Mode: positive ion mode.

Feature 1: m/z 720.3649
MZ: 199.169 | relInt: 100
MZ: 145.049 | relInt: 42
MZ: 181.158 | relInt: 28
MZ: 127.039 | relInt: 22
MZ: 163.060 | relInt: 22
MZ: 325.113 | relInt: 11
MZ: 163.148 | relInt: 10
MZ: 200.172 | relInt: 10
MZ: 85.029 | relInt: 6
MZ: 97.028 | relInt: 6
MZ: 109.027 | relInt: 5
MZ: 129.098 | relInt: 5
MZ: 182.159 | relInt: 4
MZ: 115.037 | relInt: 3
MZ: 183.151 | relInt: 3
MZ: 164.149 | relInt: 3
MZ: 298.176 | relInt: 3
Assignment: Likely formula C30H54O18 ([M+NH4]+, ion C30H58NO18+). tR 335 s.
Assigned peaks: 325.113: C12H21O10+ | 199.169: C12H23O2+ | 181.158: C12H21O+ | 163.148: C12H19+ | 163.060: C6H11O5+ | 145.049: C6H9O4+ | 127.039: C6H7O3+ | 109.027: C6H5O2+ | 97.028: C5H5O2+ | 85.029: C4H5O2+

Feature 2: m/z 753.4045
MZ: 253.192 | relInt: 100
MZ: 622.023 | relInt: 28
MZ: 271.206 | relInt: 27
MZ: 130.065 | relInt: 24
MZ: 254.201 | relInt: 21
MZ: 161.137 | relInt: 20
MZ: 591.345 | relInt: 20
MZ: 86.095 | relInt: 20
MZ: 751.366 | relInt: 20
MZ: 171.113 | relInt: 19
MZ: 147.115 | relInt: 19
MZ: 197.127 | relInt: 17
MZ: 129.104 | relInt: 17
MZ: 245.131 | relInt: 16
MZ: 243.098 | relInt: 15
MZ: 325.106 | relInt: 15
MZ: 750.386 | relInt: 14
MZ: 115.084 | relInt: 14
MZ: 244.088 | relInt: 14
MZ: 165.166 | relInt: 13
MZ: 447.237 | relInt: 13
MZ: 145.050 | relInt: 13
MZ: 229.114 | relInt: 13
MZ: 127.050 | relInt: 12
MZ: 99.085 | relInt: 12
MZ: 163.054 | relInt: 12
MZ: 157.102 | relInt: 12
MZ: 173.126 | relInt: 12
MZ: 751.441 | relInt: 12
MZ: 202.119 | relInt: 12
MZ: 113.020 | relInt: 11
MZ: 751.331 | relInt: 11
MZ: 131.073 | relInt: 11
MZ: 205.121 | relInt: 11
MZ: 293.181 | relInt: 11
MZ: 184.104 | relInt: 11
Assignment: Ion C42H51F2N8O3+; neutral C42H50F2N8O3, RDBE 21; structure open. tR 364 s.
Assigned peaks: 171.113: C8H15N2O2+ | 147.115: C11H15+ | 145.050: C7H5N4+ | 131.073: C4H8FN4+ | 86.095: C5H12N+

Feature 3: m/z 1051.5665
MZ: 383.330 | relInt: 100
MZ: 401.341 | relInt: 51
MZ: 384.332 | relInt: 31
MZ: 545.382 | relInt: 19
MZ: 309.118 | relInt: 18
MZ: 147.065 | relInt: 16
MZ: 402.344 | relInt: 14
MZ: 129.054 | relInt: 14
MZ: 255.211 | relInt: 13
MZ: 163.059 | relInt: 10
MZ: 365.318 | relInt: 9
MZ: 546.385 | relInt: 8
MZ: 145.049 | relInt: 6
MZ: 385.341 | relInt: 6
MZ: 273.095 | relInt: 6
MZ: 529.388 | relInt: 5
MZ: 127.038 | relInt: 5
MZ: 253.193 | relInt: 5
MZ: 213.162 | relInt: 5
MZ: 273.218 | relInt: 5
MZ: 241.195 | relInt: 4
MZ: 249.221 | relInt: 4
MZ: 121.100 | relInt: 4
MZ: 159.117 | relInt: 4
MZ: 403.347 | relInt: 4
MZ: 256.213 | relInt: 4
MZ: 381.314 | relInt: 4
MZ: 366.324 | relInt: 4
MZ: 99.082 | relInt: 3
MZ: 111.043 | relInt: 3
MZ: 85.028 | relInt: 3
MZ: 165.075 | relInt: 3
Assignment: Composition C51H87O22+; not identified further. tR 365 s.
Assigned peaks: 401.341: C27H45O2+ | 383.330: C27H43O+ | 365.318: C27H41+ | 309.118: C12H21O9+ | 273.095: C12H17O7+ | 255.211: C19H27+ | 253.193: C19H25+ | 249.221: C17H29O+ | 241.195: C18H25+ | 213.162: C16H21+ | 163.059: C6H11O5+ | 147.065: C6H11O4+ | 145.049: C6H9O4+ | 129.054: C6H9O3+ | 127.038: C6H7O3+ | 121.100: C9H13+

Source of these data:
Source: Solanum tuberosum
Instrument: maXis Impact
Preparation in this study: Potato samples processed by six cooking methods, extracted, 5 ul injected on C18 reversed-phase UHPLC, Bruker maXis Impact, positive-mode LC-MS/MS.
Flesh color: White
Strain: Russet Burbank
Method: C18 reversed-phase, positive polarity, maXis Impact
Material: potato tuber
Treatment: Steamed
Study: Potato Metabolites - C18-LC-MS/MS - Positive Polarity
Tags: Potato metabolites
